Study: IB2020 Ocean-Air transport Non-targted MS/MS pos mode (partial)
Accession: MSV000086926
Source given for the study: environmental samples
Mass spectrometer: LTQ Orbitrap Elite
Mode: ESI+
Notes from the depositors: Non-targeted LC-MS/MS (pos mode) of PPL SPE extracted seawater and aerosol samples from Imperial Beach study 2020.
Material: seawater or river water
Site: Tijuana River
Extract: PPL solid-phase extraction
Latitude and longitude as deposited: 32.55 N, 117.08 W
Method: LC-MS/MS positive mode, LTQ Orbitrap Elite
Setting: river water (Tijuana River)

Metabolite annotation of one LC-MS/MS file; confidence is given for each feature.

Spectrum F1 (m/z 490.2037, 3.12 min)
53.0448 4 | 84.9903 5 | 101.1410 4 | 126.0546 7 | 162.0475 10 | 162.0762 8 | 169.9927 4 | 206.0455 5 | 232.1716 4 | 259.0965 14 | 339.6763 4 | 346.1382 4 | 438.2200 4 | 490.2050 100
Unassigned.

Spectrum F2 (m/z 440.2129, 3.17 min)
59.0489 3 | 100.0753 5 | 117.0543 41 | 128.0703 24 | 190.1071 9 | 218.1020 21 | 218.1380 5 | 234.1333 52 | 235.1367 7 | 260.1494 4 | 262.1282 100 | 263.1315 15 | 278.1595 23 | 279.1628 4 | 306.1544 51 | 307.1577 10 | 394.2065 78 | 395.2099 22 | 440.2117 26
Main product ions: 394.2065 C17H32NO9+, 262.1282 C11H20NO6+, 234.1333 C10H20NO5+. Ion formula C18H34NO11+; adduct and structure open. Class: Carboxylic acids and derivatives.

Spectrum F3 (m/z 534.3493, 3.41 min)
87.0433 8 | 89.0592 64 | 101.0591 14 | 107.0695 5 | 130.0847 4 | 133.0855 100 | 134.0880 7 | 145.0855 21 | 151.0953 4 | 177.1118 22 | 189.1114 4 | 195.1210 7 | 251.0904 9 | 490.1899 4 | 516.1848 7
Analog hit: undecaethylene glycol | OCCOCCOCCOCCOCCOCCOCCOCCOCCOCCOCCO | [M+NH4]+ | delta +14.0157 | +CH2. Ion C23H52NO12+, neutral C23H48O12. The scaffold is a hypothesis.

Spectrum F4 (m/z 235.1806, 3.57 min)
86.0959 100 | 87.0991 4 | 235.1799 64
C14H23N2O+; most likely C14H22N2O as [M+H]+. No structure assigned.

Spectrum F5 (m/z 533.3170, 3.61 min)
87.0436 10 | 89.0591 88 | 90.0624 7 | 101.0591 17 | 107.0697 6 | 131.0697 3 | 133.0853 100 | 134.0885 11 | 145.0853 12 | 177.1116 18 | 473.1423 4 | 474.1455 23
Peaks explained: 177.1116 C8H17O4+, 145.0853 C7H13O3+, 133.0853 C6H13O3+, 101.0591 C5H9O2+, 89.0591 C4H9O2+, 87.0436 C4H7O2+. C23H49O13+; most likely C23H48O13 as [M+H]+. No structure assigned.

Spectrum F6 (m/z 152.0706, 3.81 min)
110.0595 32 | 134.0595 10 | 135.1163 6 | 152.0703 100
Fragments: 134.0595 C8H8NO+, 110.0595 C6H8NO+. C8H10NO2+; most likely C8H9NO2 as [M+H]+. No structure assigned.
Structure candidates for C8H9NO2 [M+H]+, most likely first: Acetaminophen, CC(=O)Nc1ccc(O)cc1 (45%) | 3-Acetamidophenol, CC(=O)Nc1cccc(O)c1 (6%) | N-(6-hydroxycyclohexa-1,2,5-trien-1-yl)acetamide, CC(=O)NC1=C=CCC=C1O (4%) | something else (45%)

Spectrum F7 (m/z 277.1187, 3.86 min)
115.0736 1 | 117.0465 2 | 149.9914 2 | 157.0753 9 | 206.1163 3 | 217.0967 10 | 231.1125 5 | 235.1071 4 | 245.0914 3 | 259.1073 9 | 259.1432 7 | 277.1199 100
C14H17N2O4+; most likely C14H16N2O4 as [M+H]+. No structure assigned.

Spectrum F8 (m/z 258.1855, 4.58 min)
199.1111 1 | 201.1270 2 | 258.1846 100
Ion formula C17H24NO+; adduct and structure open.

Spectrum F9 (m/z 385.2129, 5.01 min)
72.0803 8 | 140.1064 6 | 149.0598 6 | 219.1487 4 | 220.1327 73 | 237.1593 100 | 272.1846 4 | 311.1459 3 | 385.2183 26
Fragment formulas: 237.1593 C13H21N2O2+, 220.1327 C13H18NO2+, 140.1064 C8H14NO+, 72.0803 C4H10N+. Ion formula C22H29N2O4+; adduct and structure open.

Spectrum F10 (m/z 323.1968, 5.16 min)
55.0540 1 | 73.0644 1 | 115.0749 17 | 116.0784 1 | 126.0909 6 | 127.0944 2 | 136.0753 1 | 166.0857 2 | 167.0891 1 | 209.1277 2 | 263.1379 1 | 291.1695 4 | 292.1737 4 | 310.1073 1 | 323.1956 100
Fragment formulas: 291.1695 C16H23N2O3+, 209.1277 C11H17N2O2+, 166.0857 C9H12NO2+, 126.0909 C7H12NO+, 115.0749 C6H11O2+, 73.0644 C4H9O+. Ion formula C17H27N2O4+; adduct and structure open.

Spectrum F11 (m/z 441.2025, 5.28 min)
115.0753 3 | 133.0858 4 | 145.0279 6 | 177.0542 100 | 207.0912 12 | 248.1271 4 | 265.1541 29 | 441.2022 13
Main product ions: 265.1541 C14H21N2O3+, 207.0912 C14H11N2+, 177.0542 C10H9O3+, 145.0279 C9H5O2+. Diferuloyl putrescine, COc1cc(C=CC(=O)NCCCCNC(=O)C=Cc2ccc(O)c(OC)c2)ccc1O; C24H28N2O6, [M+H]+. No standard was run.
Structure candidates for C24H28N2O6 [M+H]+, most likely first: Diferuloyl putrescine, COc1cc(C=CC(=O)NCCCCNC(=O)C=Cc2ccc(O)c(OC)c2)ccc1O (91%) | something else (9%)

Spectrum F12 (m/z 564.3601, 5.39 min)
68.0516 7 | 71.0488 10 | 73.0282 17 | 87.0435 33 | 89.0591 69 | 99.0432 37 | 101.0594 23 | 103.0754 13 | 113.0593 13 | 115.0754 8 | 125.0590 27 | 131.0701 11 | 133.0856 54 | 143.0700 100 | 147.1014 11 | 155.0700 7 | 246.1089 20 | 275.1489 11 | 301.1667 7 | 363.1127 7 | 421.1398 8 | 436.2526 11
C24H54NO13+; most likely C24H50O13 as [M+NH4]+. No structure assigned. Class: Organooxygen compounds.
Structure candidates for C24H50O13 [M+NH4]+, most likely first: dodecaethylene glycol, OCCOCCOCCOCCOCCOCCOCCOCCOCCOCCOCCOCCO (20%) | something else (80%)

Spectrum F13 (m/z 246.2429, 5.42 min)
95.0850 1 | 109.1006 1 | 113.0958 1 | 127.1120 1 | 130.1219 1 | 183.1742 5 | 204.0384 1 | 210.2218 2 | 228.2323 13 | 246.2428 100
Ion formula C14H32NO2+; adduct and structure open.

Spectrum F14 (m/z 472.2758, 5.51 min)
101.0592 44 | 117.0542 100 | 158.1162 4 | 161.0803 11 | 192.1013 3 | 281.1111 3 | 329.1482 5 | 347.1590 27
Main product ions: 161.0803 C7H13O4+, 117.0542 C5H9O3+, 101.0592 C5H9O2+. C20H42NO11+; most likely C20H38O11 as [M+NH4]+. No structure assigned.
Structure candidates for C20H38O11 [M+NH4]+, most likely first: CCOC(=O)CCOCCOCCOCCOCCOCCOCCOCC(=O)OC (12%) | COC(=O)COCCOCCOCCOCCOCCOCCOCCOCC(C)=O (in silico) (5%) | COC(=O)CCCOCCOCCOCCOCCOCCOCCOCC(=O)OC (in silico) (3%) | something else (80%)

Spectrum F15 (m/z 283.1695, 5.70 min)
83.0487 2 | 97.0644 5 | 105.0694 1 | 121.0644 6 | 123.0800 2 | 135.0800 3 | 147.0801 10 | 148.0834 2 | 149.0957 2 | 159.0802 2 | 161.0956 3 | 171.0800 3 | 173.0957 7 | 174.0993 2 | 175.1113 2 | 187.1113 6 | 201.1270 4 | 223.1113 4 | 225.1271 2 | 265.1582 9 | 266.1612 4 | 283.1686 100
Assigned ions: 265.1582 C19H21O+, 147.0801 C10H11O+. Ion formula C19H23O2+; adduct and structure open. Class: Steroids and steroid derivatives.
Structure candidates for C19H22O2 [M+H]+, most likely first: CC12C=CC(=O)C=C1CCC1=C2CCC2(C)C(=O)CCC12 (30%) | something else (70%)

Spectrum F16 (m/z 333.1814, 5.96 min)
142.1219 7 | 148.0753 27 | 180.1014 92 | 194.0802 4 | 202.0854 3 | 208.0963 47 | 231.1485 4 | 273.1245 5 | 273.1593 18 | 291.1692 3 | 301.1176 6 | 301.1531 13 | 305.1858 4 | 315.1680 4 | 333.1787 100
Ion formula C18H25N2O4+; adduct and structure open.

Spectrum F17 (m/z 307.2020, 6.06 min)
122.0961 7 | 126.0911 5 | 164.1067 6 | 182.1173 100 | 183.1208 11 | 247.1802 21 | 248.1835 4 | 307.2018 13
C17H27N2O3+; most likely C17H26N2O3 as [M+H]+. No structure assigned.

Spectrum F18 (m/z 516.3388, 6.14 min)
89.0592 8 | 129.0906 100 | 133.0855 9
Fragment formulas: 133.0855 C6H13O3+, 129.0906 C7H13O2+, 89.0592 C4H9O2+. C23H50NO11+; most likely C23H46O11 as [M+NH4]+. No structure assigned.

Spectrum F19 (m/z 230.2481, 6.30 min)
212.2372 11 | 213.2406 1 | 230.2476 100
C14H32NO+; most likely C14H31NO as [M+H]+. No structure assigned.

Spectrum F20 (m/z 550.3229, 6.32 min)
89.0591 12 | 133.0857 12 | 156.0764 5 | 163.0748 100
C26H48NO11+; most likely C26H44O11 as [M+NH4]+. No structure assigned.
Structure candidates for C26H44O11 [M+NH4]+, most likely first: O=C(Cc1ccccc1)OCCOCCOCCOCCOCCOCCOCCOCCOCCO (in silico) (21%) | something else (79%)

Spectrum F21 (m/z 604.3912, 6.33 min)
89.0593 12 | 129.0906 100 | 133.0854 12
Peaks explained: 133.0854 C6H13O3+, 129.0906 C7H13O2+, 89.0593 C4H9O2+. C27H58NO13+; most likely C27H54O13 as [M+NH4]+. No structure assigned.
Structure candidates for C27H54O13 [M+NH4]+, most likely first: CCC(C)C(=O)OCCOCCOCCOCCOCCOCCOCCOCCOCCOCCOCCO (23%) | CC(C)CC(=O)OCCOCCOCCOCCOCCOCCOCCOCCOCCOCCOCCO (in silico) (6%) | CCCCC(=O)OCCOCCOCCOCCOCCOCCOCCOCCOCCOCCOCCO (in silico) (5%) | something else (66%)

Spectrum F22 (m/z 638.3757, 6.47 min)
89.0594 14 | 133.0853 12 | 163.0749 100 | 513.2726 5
Assigned ions: 163.0749 C10H11O2+, 89.0594 C4H9O2+. C30H56NO13+; most likely C30H52O13 as [M+NH4]+. No structure assigned. Class: Benzene and substituted derivatives.
Structure candidates for C30H52O13 [M+NH4]+, most likely first: O=C(Cc1ccccc1)OCCOCCOCCOCCOCCOCCOCCOCCOCCOCCOCCO (in silico) (18%) | something else (82%)

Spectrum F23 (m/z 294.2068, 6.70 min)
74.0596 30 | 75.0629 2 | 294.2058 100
C17H28NO3+; most likely C17H27NO3 as [M+H]+. No structure assigned. Class: Prenol lipids.
Structure candidates for C17H27NO3 [M+H]+, most likely first: C=C1CCCC2(C)CC3OC(=O)C(CNCCO)C3CC12 (in silico) (16%) | something else (84%)

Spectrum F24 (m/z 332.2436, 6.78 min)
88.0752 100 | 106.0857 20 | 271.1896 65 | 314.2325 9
C17H34NO5+; most likely C17H33NO5 as [M+H]+. No structure assigned.
Structure candidates for C17H33NO5 [M+H]+, most likely first: O=C(O)CCCCCCCCCCCC(=O)OCCNCCO (in silico) (21%) | something else (79%)

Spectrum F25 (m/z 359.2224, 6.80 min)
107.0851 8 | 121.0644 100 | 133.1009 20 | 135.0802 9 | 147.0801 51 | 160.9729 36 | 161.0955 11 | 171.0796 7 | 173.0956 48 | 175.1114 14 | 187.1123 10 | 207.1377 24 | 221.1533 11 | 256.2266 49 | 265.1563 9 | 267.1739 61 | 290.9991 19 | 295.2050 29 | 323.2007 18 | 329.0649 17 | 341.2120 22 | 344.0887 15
C22H31O4+; most likely C22H30O4 as [M+H]+. No structure assigned. Class: Steroids and steroid derivatives.
